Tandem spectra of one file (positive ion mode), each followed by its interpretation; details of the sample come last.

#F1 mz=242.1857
(95.0500, 158)
(96.0815, 693)
(110.0699, 443) = C5H8N3+
(112.0757, 1769) = C6H10NO+
(113.0329, 1062)
(113.0806, 244)
(113.1071, 2474) = C6H13N2+
(114.0387, 263)
(114.1107, 193)
(120.0803, 395)
(124.0777, 156)
(125.0701, 473) = C6H9N2O+
(129.1008, 670) = C6H13N2O+
(139.0900, 170)
(141.1018, 4153) = C7H13N2O+
(142.1044, 590)
(151.0855, 215)
(152.1427, 3794) = C10H18N+ (loss of C2H6N2O2)
(153.1471, 498)
(155.1159, 166)
(156.0749, 233)
(168.0887, 191)
(169.0977, 299)
(169.1689, 181)
(170.1042, 1372)
(171.1057, 211)
(175.1198, 271)
(179.1176, 149)
(180.1398, 686)
(181.0973, 1129)
(197.1645, 5259) = C11H21N2O+ (loss of CH3NO)
(198.1665, 665)
(207.1508, 150)
(225.1584, 10000) = C12H21N2O2+ (loss of NH3)
(226.1628, 1680)
(242.1844, 1036) = precursor
-> Ion C12H24N3O2+, likely [M+H]+ of C12H23N3O2; structure open. RT 2.4 min.
Candidates for C12H23N3O2 [M+H]+, with the chance of each: 3-(4-aminobutyl)-6-(2-methylpropyl)piperazine-2,5-dione, CC(C)CC1NC(=O)C(CCCCN)NC1=O (0.25); 3-(4-aminobutyl)-6-[(2S)-butan-2-yl]piperazine-2,5-dione, CCC(C)C1NC(=O)C(CCCCN)NC1=O (in silico) (0.06); not listed (0.69)

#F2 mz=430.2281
(110.0706, 790) = C5H8N3+
(111.0765, 258)
(127.0873, 492)
(129.1012, 347)
(130.0511, 966)
(143.0813, 4568) = C6H11N2O2+
(143.1177, 593) = C7H15N2O+
(144.0814, 504)
(147.0760, 3889) = C5H11N2O3+
(155.0817, 583) = C7H11N2O2+
(158.0933, 239)
(171.0759, 10000) = C7H11N2O3+
(172.0795, 1048)
(175.1218, 290)
(186.1225, 258)
(187.0755, 268)
(187.1046, 339)
(189.0833, 290)
(199.1046, 211)
(209.0964, 399)
(211.1088, 215)
(212.1004, 200)
(217.1194, 576)
(222.1196, 211)
(228.0938, 211)
(231.1213, 486) = C11H19O5+
(243.1343, 278)
(244.1318, 254)
(256.1658, 494) = C12H22N3O3+
(260.1601, 657) = C11H22N3O4+
(261.1599, 208)
(284.1617, 1633)
(294.1575, 209)
(301.1891, 263)
(391.2044, 202)
(430.2291, 819) = precursor
-> Ion C18H32N5O7+, likely [M+H]+ of C18H31N5O7; structure open. RT 2.4 min.

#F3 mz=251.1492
(95.0601, 297)
(110.0708, 10000) = C5H8N3+
(111.0737, 260)
(120.0809, 505) = C8H10N+
(121.0404, 361)
(122.0698, 204)
(124.0759, 173)
(125.0704, 152)
(125.1075, 180)
(127.0876, 341)
(136.0753, 307)
(138.0669, 388)
(146.0687, 222)
(148.0760, 206)
(153.1043, 168)
(157.1335, 170)
(164.1146, 174)
(166.0576, 1429)
(178.1331, 4700) = C10H16N3+ (loss of C2H3NO2)
(179.1369, 688)
(183.1471, 142)
(185.1002, 150)
(186.1358, 361)
(190.1346, 652)
(195.0726, 144)
(205.1412, 349)
(206.0926, 179)
(206.1262, 379)
(207.1295, 185)
(213.0870, 146)
(214.1300, 472)
(223.1541, 1626) = C11H19N4O+ (loss of CO)
(224.1545, 383)
(233.1393, 441) = C12H17N4O+ (loss of H2O)
(234.1270, 840)
(251.1484, 4131) = precursor
-> Composition C12H19N4O2+; not identified further. RT 2.5 min.
Candidates for C12H18N4O2 [M+H]+, with the chance of each: Cyclo(histidyl-leucyl), CC(C)CC1NC(=O)C(Cc2cnc[nH]2)NC1=O (0.10); not listed (0.90)

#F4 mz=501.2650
(147.0758, 223)
(155.0790, 330)
(157.1328, 4109) = C8H17N2O+
(158.1353, 417)
(167.0830, 516)
(171.0765, 221)
(184.1063, 570)
(185.0939, 314)
(185.1287, 2698) = C9H17N2O2+
(186.1318, 275)
(195.0755, 545) = C9H11N2O3+
(203.1021, 10000)
(204.1068, 910)
(211.1045, 229)
(212.1035, 577)
(213.0859, 428) = C9H13N2O4+
(225.1619, 362)
(228.1317, 604)
(229.1358, 219)
(237.0853, 281)
(241.0824, 2469)
(242.0824, 335)
(242.1896, 283)
(256.1306, 253)
(272.1189, 230)
(274.1865, 375)
(282.1107, 737)
(282.1430, 456) = C13H20N3O4+
(283.0919, 3616) = C12H15N2O6+
(284.0973, 408)
(299.1367, 670)
(299.1705, 1091)
(300.1218, 1508)
(317.1464, 1537)
(441.1980, 230)
(499.3025, 316)
-> Ion C21H37N6O8+, likely [M+H]+ of C21H36N6O8; structure open. RT 2.5 min.
Candidates for C21H36N6O8 [M+H]+, with the chance of each: CC(C)CC(NC(=O)C(C)N)C(=O)NC(CC(N)=O)C(=O)N1CCCC1C(=O)NC(CO)C(=O)O (in silico) (0.07); CCC(C)C(NC(=O)C(C)N)C(=O)NC(CC(N)=O)C(=O)N1CCCC1C(=O)NC(CO)C(=O)O (in silico) (0.04); not listed (0.89)

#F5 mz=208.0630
(98.0602, 10000) = C5H8NO+
(99.0112, 176)
(99.0646, 523)
(102.0563, 767)
(102.9570, 179)
(103.0565, 206)
(108.0522, 634)
(110.0722, 257)
(118.0634, 650)
(120.0441, 526) = C7H6NO+ (loss of H8O3S)
(120.0810, 2042)
(125.0675, 238)
(130.0483, 176)
(132.0514, 279)
(136.0819, 176)
(141.9744, 190)
(143.9329, 179)
(144.0246, 209)
(144.0656, 8682) = C6H10NO3+ (loss of CH4OS)
(145.0701, 859)
(146.0603, 753)
(147.0725, 192)
(149.0253, 1086) = C5H9O3S+ (loss of C2H5NO)
(149.1085, 547)
(155.1529, 195)
(162.0651, 409)
(164.0649, 176)
(166.0523, 377)
(166.1333, 282)
(172.9981, 187)
(174.0499, 428)
(175.0506, 206)
(181.0955, 577)
(185.0236, 187)
-> Ion C7H14NO4S+, likely [M+H]+ of C7H13NO4S; structure open. Likely class: Carboxylic acids and derivatives. RT 2.6 min.
Candidates for C7H13NO4S [M+H]+, with the chance of each: N-Acetylmethionine sulfoxide, CC(=O)NC(CCS(C)=O)C(=O)O (0.40); not listed (0.60)

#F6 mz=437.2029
(119.0464, 114)
(120.0815, 254)
(136.0753, 6650) = C8H10NO+
(137.0777, 435)
(143.0796, 110)
(155.0824, 128)
(157.0990, 125)
(166.0475, 271)
(166.0859, 126)
(171.0753, 198)
(185.0905, 224)
(203.1019, 10000) = C8H15N2O4+
(204.1060, 1047)
(207.1117, 2235) = C11H15N2O2+
(208.1144, 425)
(230.0462, 548)
(235.1058, 178)
(365.1765, 147)
-> Ion C20H29N4O7+, likely [M+H]+ of C20H28N4O7; structure open. RT 2.6 min.
Candidates for C20H28N4O7 [M+H]+, with the chance of each: CC(N)C(=O)NC(Cc1ccc(O)cc1)C(=O)N1CCCC1C(=O)NC(CO)C(=O)O (in silico) (0.21); not listed (0.79)

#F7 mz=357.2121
(110.0698, 273)
(115.0858, 573) = C5H11N2O+
(120.0815, 355)
(129.1021, 2042) = C6H13N2O+
(130.0483, 2119)
(130.0820, 254)
(143.0820, 594) = C6H11N2O2+
(143.1211, 273)
(147.0751, 5288) = C5H11N2O3+
(147.1109, 284)
(148.0607, 1190) = C5H10NO4+
(149.0830, 261)
(155.0886, 316)
(166.0470, 914)
(166.0873, 406)
(173.0812, 261)
(183.1490, 2028) = C10H19N2O+
(184.1508, 393)
(185.1613, 1088)
(195.1154, 284)
(211.1453, 459)
(212.1385, 338)
(222.1304, 385)
(223.1135, 222)
(226.1516, 406)
(227.1027, 1993) = C10H15N2O4+
(230.0465, 1310)
(240.1323, 288)
(244.1286, 10000) = C10H18N3O4+
(244.1686, 419)
(245.1308, 972)
(258.1453, 598)
(261.1407, 271)
(301.1860, 378)
(302.2003, 235)
(357.2114, 660) = precursor
-> Ion C16H29N4O5+, likely [M+H]+ of C16H28N4O5; structure open. RT 2.6 min.
Candidates for C16H28N4O5 [M+H]+, with the chance of each: Ile-Pro-Gln, CCC(C)C(N)C(=O)N1CCCC1C(=O)NC(CCC(N)=O)C(=O)O (0.23); Leu-Pro-Gln, CC(C)CC(N)C(=O)N1CCCC1C(=O)NC(CCC(N)=O)C(=O)O (0.11); not listed (0.66)

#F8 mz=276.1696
(103.0522, 696)
(105.0703, 304)
(110.0697, 373)
(112.0748, 1589) = C6H10NO+
(113.0346, 696) = C4H5N2O2+
(116.0696, 299)
(119.0708, 398)
(120.0799, 6675) = C8H10N+
(121.0808, 793)
(127.0842, 312)
(129.0992, 338)
(130.0644, 1343) = C9H8N+
(131.0664, 355)
(132.1024, 282)
(146.0580, 352)
(147.0898, 793)
(148.0755, 487) = C9H10NO+
(157.0772, 520)
(168.0887, 431)
(169.0984, 358)
(175.0864, 9375) = C10H11N2O+
(175.1175, 347)
(176.0212, 297)
(176.0863, 1036)
(186.1270, 3875) = C13H16N+ (loss of C2H6N2O2)
(187.1310, 1429)
(195.0858, 403)
(203.0812, 1642) = C11H11N2O2+ (loss of C4H11N)
(204.0837, 782)
(214.1245, 1172)
(215.1356, 404)
(231.1484, 4021) = C14H19N2O+ (loss of CH3NO)
(232.1533, 833)
(259.1422, 10000) = C15H19N2O2+ (loss of NH3)
(260.1444, 2507)
(276.1719, 1175) = precursor
-> Composition C15H22N3O2+; not identified further. Likely class: Carboxylic acids and derivatives. RT 2.7 min.
Candidates for C15H21N3O2 [M+H]+, with the chance of each: 3-(4-aminobutyl)-6-benzylpiperazine-2,5-dione, NCCCCC1NC(=O)C(Cc2ccccc2)NC1=O (0.18); CC(C)(N)CC1NC(=O)C(Cc2ccccc2)NC1=O (in silico) (0.03); not listed (0.79)

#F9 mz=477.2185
(101.0718, 558)
(102.0556, 468) = C4H8NO2+
(112.0849, 470)
(120.0776, 475)
(127.0875, 384)
(140.0691, 1980) = C5H8N4O+•
(158.0828, 767)
(159.0749, 643) = C6H11N2O3+
(167.0755, 393)
(168.0633, 684)
(171.0738, 372)
(173.1268, 538) = C8H17N2O2+
(183.1133, 3479) = C9H15N2O2+
(184.1119, 377)
(185.0895, 1896)
(186.0750, 806) = C8H12NO4+
(187.1078, 631) = C8H15N2O3+
(187.1422, 540)
(189.0872, 543) = C7H13N2O4+
(195.0752, 418) = C9H11N2O3+
(203.1017, 10000) = C8H15N2O4+
(204.1008, 715) = C12H14NO2+
(211.1094, 665)
(213.0852, 874) = C9H13N2O4+
(227.0970, 406) = C5H15N4O6+
(229.1188, 5742) = C10H17N2O4+
(230.1149, 599)
(231.0978, 4854) = C9H15N2O5+
(232.0994, 795)
(241.0808, 606) = C10H13N2O5+
(247.1262, 656)
(259.0905, 710) = C10H15N2O6+
(259.1431, 2057) = C15H19N2O2+
(260.1463, 461)
(276.1667, 1365)
(360.1333, 463)
-> Ion C19H33N4O10+, likely [M+H]+ of C19H32N4O10; structure open. RT 2.7 min.
Candidates for C19H32N4O10 [M+H]+, with the chance of each: CC(C)C(NC(=O)C(CCC(=O)O)NC(=O)C(CCC(=O)O)NC(=O)C(N)C(C)O)C(=O)O (in silico) (0.14); not listed (0.86)

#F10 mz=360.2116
(110.0702, 1608) = C5H8N3+
(116.0714, 697)
(120.0781, 1417)
(129.1003, 1487)
(130.0461, 1166)
(143.1156, 962)
(147.0798, 702) = C10H11O+
(148.0621, 1538) = C8H8N2O+•
(152.0564, 836)
(158.0938, 878)
(166.0871, 729)
(171.0798, 725) = C12H11O+
(175.1193, 1208)
(183.0985, 786)
(183.1496, 5815) = C10H19N2O+
(184.1514, 850)
(185.1650, 10000) = C10H21N2O+
(186.1661, 1608)
(189.0838, 623)
(199.1083, 1027) = C9H15N2O3+
(201.1198, 757)
(211.1436, 1296) = C11H19N2O2+
(213.0872, 688) = C9H13N2O4+
(213.1601, 1631) = C11H21N2O2+
(231.0935, 2035)
(243.1337, 641) = C11H19N2O4+
(244.1253, 2412)
(244.1644, 948) = C11H22N3O3+
(245.1337, 2612)
(246.1400, 790)
(247.1199, 2891) = C14H17NO3+•
(261.1442, 2561) = C11H21N2O5+ (loss of C5H9NO)
(262.1449, 697)
(315.1745, 665)
(344.1870, 771)
(358.2136, 1361)
-> Ion C16H30N3O6+, likely [M+H]+ of C16H29N3O6; structure open. RT 2.8 min.

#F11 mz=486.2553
(101.0746, 257)
(110.0705, 688) = C5H8N3+
(112.0872, 255)
(127.0853, 436) = C6H11N2O+
(130.0490, 425) = C5H8NO3+
(131.1169, 1779) = C6H15N2O+
(141.1009, 306)
(143.0803, 793) = C6H11N2O2+
(147.0748, 341)
(148.0613, 508) = C6H6N5+
(152.1053, 378)
(155.0816, 588) = C7H11N2O2+
(156.0813, 238)
(171.0751, 655) = C7H11N2O3+
(175.1179, 246)
(183.1122, 251)
(199.1082, 366)
(208.0952, 1056) = C11H14NO3+
(209.0890, 331)
(212.1366, 255)
(213.0853, 296)
(225.1255, 863)
(225.1699, 536) = C11H21N4O+
(226.1239, 249)
(226.1692, 251)
(228.0993, 246)
(242.1497, 682) = C11H20N3O3+
(242.1948, 283)
(244.1276, 386)
(245.1121, 10000) = C10H17N2O5+
(246.1155, 1552)
(253.1638, 249)
(258.1108, 251)
(268.1227, 294)
(355.1609, 271)
(484.3314, 246)
-> Composition C21H36N5O8+; not identified further. RT 2.8 min.

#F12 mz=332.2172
(110.0707, 1331) = C5H8N3+
(112.0778, 621)
(118.0832, 641)
(119.0487, 532) = C8H7O+
(120.0787, 1262)
(129.1028, 1829) = C6H13N2O+
(130.0446, 616)
(136.0748, 1025) = C8H10NO+
(139.0854, 651) = C7H11N2O+
(141.1012, 917) = C7H13N2O+
(143.0809, 675) = C6H11N2O2+
(157.0636, 1109) = C11H9O+
(157.1040, 631)
(158.0934, 537)
(159.0914, 547) = C10H11N2+
(166.0490, 473) = C8H8NO3+
(170.0619, 941)
(171.0731, 1133)
(175.1050, 1735)
(183.1189, 557)
(184.0275, 503)
(185.0928, 518)
(185.1635, 10000) = C10H21N2O+
(186.1270, 483) = C13H16N+
(186.1666, 685)
(197.1037, 596)
(200.1408, 488)
(201.1228, 1503) = C9H17N2O3+
(211.1201, 547)
(213.1566, 808)
(219.1313, 2134)
(221.1073, 616)
(247.1299, 488)
(271.1759, 503)
(282.0737, 488)
(285.1259, 557)
-> Composition C15H30N3O5+; not identified further. RT 3.0 min.

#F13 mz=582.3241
(129.0651, 561) = C5H9N2O2+
(129.1017, 10000) = C6H13N2O+
(130.1040, 576)
(169.1327, 342)
(195.0752, 337)
(195.1128, 190)
(212.1016, 632) = C9H14N3O3+
(215.1383, 7490) = C10H19N2O3+
(216.1420, 779)
(222.1219, 198)
(223.0744, 222)
(225.1221, 278)
(226.1546, 390)
(239.1494, 267)
(240.0979, 911)
(240.1339, 2812) = C11H18N3O3+
(241.1347, 421)
(254.1481, 419) = C12H20N3O3+
(325.2242, 241)
(326.2072, 131)
(333.1532, 256)
(343.2342, 1232)
(350.1796, 228)
(351.1663, 1196) = C16H23N4O5+
(352.1700, 242)
(368.1913, 956) = C16H26N5O5+
(369.1956, 215)
(437.2534, 232)
(447.2269, 131)
(465.2461, 936)
(466.2493, 175)
(483.2507, 268)
(536.3219, 258)
(564.3144, 223)
(565.3031, 240)
(582.3245, 4570) = precursor
-> Ion C26H44N7O8+, likely [M+H]+ of C26H43N7O8; structure open. RT 3.0 min.

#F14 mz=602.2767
(130.0486, 1559) = C5H8NO3+
(143.0813, 2334) = C6H11N2O2+
(147.0755, 6460) = C5H11N2O3+
(155.0821, 594)
(166.0838, 477)
(171.0766, 10000) = C7H11N2O3+
(172.0777, 1193)
(173.0585, 703) = C11H9O2+
(187.1094, 456)
(188.1014, 2668) = C7H14N3O3+
(189.1015, 546) = C11H13N2O+
(228.0960, 639)
(241.1143, 519) = C6H17N4O6+
(244.1278, 1936) = C10H18N3O4+
(244.1629, 778)
(256.1657, 2524) = C12H22N3O3+
(257.1685, 685)
(260.1605, 3384)
(261.1618, 701)
(268.0847, 1172) = C18H10N3+
(284.1597, 6553)
(285.1569, 660)
(286.1028, 794)
(301.1464, 804)
(317.1806, 464) = C13H25N4O5+
(343.1226, 2181)
(408.1815, 504) = C13H26N7O8+
(414.1999, 1228) = C22H28N3O5+
(428.2081, 450) = C13H30N7O9+
(430.2292, 9121)
(431.2326, 1960)
(432.2307, 506)
(456.2130, 1868) = C22H28N6O5+•
(457.2011, 645) = C18H29N6O8+
(505.2365, 693)
(584.2600, 586)
-> Ion C24H40N7O11+, likely [M+H]+ of C24H39N7O11; structure open. Likely class: Carboxylic acids and derivatives. RT 3.1 min.

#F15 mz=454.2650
(110.0706, 281)
(116.0712, 166)
(120.0815, 144)
(127.0857, 289)
(129.1007, 1536)
(136.0741, 202)
(139.0852, 180)
(143.0815, 189)
(155.0791, 669)
(156.0757, 215)
(169.0988, 252)
(169.1344, 653)
(171.0755, 303)
(181.1359, 143)
(186.1270, 171)
(187.0953, 166)
(196.1050, 142)
(215.1382, 10000) = C10H19N2O3+
(216.1439, 1246)
(222.1214, 329)
(223.1073, 186)
(226.1638, 153)
(227.1116, 229)
(229.1264, 161)
(240.1362, 714)
(241.1357, 156)
(244.1285, 168)
(254.1491, 668) = C12H20N3O3+
(255.1542, 191)
(272.1626, 248)
(301.1546, 154)
(309.1941, 316)
(337.1835, 560)
(338.1877, 139)
(339.1996, 164)
(454.2606, 455) = precursor
-> Ion C21H36N5O6+, likely [M+H]+ of C21H35N5O6; structure open. RT 3.1 min.
Candidates for C21H35N5O6 [M+H]+, with the chance of each: CC(C)C(NC(=O)C1CCCN1C(=O)C(CCCCN)NC(=O)C1CCC(=O)N1)C(=O)O (in silico) (0.22); not listed (0.78)

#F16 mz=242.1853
(96.0840, 423)
(97.0528, 288)
(108.0800, 417) = C7H10N+
(110.0720, 555)
(112.0777, 1024)
(113.0345, 1776) = C4H5N2O2+
(113.1066, 3660) = C6H13N2+
(114.0422, 836)
(114.0926, 379)
(114.1119, 523)
(120.0822, 332)
(125.0705, 633) = C6H9N2O+
(127.0904, 329)
(129.1001, 1528)
(130.0640, 298)
(130.0950, 279)
(132.0839, 407)
(136.0730, 840)
(141.1020, 7871) = C7H13N2O+
(142.1067, 401)
(151.0778, 338)
(152.1430, 3066) = C10H18N+ (loss of C2H6N2O2)
(169.0756, 357)
(169.0971, 1053) = C8H13N2O2+ (loss of C4H11N)
(170.1038, 1137)
(179.1549, 442)
(180.1359, 752)
(181.0938, 686)
(197.1650, 5781) = C11H21N2O+ (loss of CH3NO)
(198.1635, 332)
(207.1379, 329)
(210.0940, 288)
(225.1583, 10000) = C12H21N2O2+ (loss of NH3)
(226.1640, 1774)
(227.1686, 379)
(242.1858, 1350) = precursor
-> Ion C12H24N3O2+, likely [M+H]+ of C12H23N3O2; structure open. RT 3.2 min.
Candidates for C12H23N3O2 [M+H]+, with the chance of each: 3-(4-aminobutyl)-6-(2-methylpropyl)piperazine-2,5-dione, CC(C)CC1NC(=O)C(CCCCN)NC1=O (0.25); 3-(4-aminobutyl)-6-[(2S)-butan-2-yl]piperazine-2,5-dione, CCC(C)C1NC(=O)C(CCCCN)NC1=O (in silico) (0.06); not listed (0.69)

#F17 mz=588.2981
(129.1024, 276)
(155.0782, 291)
(155.1205, 337)
(171.0747, 284)
(173.1281, 478) = C8H17N2O2+
(174.0876, 900) = C6H12N3O3+
(185.0557, 838)
(187.1074, 5063) = C8H15N2O3+
(188.1074, 811) = C12H14NO+
(189.0860, 273)
(198.0855, 759)
(202.0820, 7446)
(203.0809, 848) = C11H11N2O2+
(216.1014, 460) = C13H14NO2+
(240.0986, 503)
(241.0940, 400)
(257.1211, 960)
(258.1255, 472)
(259.1015, 677)
(267.1103, 632)
(268.0915, 1438) = C11H14N3O5+
(275.1340, 867) = C10H19N4O5+
(285.1192, 10000) = C11H17N4O5+
(286.1204, 1281)
(287.1766, 279)
(303.1295, 6514)
(304.1295, 607)
(339.1707, 355)
(356.1931, 909)
(357.1883, 499)
(366.1780, 387)
(374.2019, 298)
(384.1814, 1681)
(385.1920, 324)
(402.1992, 771)
(586.3221, 292)
-> Ion C24H42N7O10+, likely [M+H]+ of C24H41N7O10; structure open. RT 3.2 min.

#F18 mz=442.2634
(116.0724, 201)
(127.0864, 175)
(129.1002, 131)
(133.0615, 780)
(136.0728, 169)
(143.0814, 152)
(147.0781, 116)
(155.0820, 224)
(156.0806, 194)
(167.0811, 311)
(169.1332, 235)
(171.0777, 116)
(175.1175, 213)
(183.1501, 190)
(185.0934, 173)
(185.1663, 1061)
(186.1676, 175)
(187.1051, 408)
(197.0990, 113)
(197.1275, 170)
(209.1049, 180)
(211.1033, 170)
(212.1061, 175)
(213.0871, 2246) = C9H13N2O4+
(213.1597, 277)
(214.0919, 449)
(230.1136, 10000) = C9H16N3O4+
(231.1181, 856)
(237.1368, 142)
(244.1288, 262)
(245.1151, 140)
(268.1294, 118)
(273.1692, 136)
(312.1521, 114)
(329.1864, 324)
(357.1404, 164)
-> Ion C20H36N5O6+, likely [M+H]+ of C20H35N5O6; structure open. RT 3.2 min.
Candidates for C20H35N5O6 [M+H]+, with the chance of each: CCC(C)C(N)C(=O)NC(C(=O)N1CCCC1C(=O)NC(CC(N)=O)C(=O)O)C(C)C (in silico) (0.10); CC(C)CC(N)C(=O)NC(C(=O)N1CCCC1C(=O)NC(CC(N)=O)C(=O)O)C(C)C (in silico) (0.07); not listed (0.83)

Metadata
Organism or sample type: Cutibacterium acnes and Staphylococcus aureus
Instrument: maXis
Preparation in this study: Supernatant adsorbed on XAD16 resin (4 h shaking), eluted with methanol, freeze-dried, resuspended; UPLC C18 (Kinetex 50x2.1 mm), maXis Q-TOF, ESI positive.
Sample metadata: setting: anaerobic culture; material: culture supernatant XAD16 extract; strain: KPA171202 and JE2; medium: BHI liquid medium; method: C18 reversed phase, ESI positive, maXis Q-TOF; treatment: coculture
Project: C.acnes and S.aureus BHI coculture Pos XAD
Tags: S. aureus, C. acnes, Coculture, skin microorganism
